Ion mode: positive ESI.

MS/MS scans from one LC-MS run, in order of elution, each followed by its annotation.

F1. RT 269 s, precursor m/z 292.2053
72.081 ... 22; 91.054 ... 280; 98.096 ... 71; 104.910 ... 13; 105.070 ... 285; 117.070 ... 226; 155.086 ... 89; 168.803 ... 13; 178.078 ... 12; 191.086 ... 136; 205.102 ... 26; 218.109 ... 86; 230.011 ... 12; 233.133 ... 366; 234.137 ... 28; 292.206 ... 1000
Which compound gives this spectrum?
Ion C21H26N+, likely [M+H]+ of C21H25N; structure open. Class: Dibenzocycloheptenes.
Candidates, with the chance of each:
- CCN(C)CCC=C1c2ccccc2CCc2ccccc21 as [M+H]+, p=44%
- CC(C)NCCC=C1c2ccccc2CCc2ccccc21 as [M+H]+, p=17%
- C[N+](C)(C)CCC=C1c2ccccc2CCc2ccccc21 as [M]+, p=6%
- none of these, p=33%
Annotated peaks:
- 72.081 = C4H10N+
- 91.054 = C7H7+
- 98.096 = C6H12N+
- 105.070 = C8H9+
- 117.070 = C9H9+
- 155.086 = C12H11+
- 191.086 = C15H11+
- 205.102 = C16H13+ loss of C5H13N
- 218.109 = C17H14+•
- 233.133 = C18H17+ loss of C3H9N
- 292.206 = C21H26N+ precursor

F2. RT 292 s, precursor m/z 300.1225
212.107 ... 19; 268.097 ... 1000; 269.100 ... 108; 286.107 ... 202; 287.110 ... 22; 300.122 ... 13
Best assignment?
Ion C17H18NO4+, likely [M+H]+ of C17H17NO4; structure open. Class: Coumarins and derivatives.
Candidates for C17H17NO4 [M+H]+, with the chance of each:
- COC(=O)c1cc2cc3c4c(c2oc1=O)CCCN4CCC3 (in silico), p=20%
- none of these, p=80%
Annotated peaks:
- 268.097 = C16H14NO3+ loss of CH4O
- 286.107 = C16H16NO4+ loss of CH2
- 300.122 = C17H18NO4+ precursor

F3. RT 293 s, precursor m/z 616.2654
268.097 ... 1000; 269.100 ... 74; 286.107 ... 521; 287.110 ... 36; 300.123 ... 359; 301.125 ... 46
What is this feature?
Ion C34H38N3O8+, likely [2M+NH4]+ of C17H17NO4; structure open. Another ion of the same compound would help confirm this.
Annotated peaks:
- 268.097 = C16H14NO3+
- 286.107 = C16H16NO4+
- 300.123 = C17H18NO4+

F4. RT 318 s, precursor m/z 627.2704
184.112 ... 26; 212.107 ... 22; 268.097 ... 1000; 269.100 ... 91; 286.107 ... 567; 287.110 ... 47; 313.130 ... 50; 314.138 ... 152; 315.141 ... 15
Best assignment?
The ion is C36H39N2O8+. Class: Coumarins and derivatives.
Candidates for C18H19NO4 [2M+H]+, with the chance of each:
- Coumarin 314, CCOC(=O)c1cc2cc3c4c(c2oc1=O)CCCN4CCC3, p=30%
- none of these, p=70%
Annotated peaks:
- 268.097 = C16H14NO3+
- 286.107 = C16H16NO4+

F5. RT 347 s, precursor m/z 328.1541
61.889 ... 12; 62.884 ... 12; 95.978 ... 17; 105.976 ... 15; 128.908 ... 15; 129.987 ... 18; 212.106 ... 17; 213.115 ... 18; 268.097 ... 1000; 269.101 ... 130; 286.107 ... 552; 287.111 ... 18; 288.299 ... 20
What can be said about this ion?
Ion C19H22NO4+, likely [M+H]+ of C19H21NO4; structure open.
Candidates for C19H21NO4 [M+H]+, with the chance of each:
- CC(C)OC(=O)c1cc2cc3c4c(c2oc1=O)CCCN4CCC3, p=46%
- CCCOC(=O)c1cc2cc3c4c(c2oc1=O)CCCN4CCC3 (in silico), p=3%
- none of these, p=51%
Annotated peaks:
- 268.097 = C16H14NO3+ loss of C3H8O
- 286.107 = C16H16NO4+ loss of C3H6
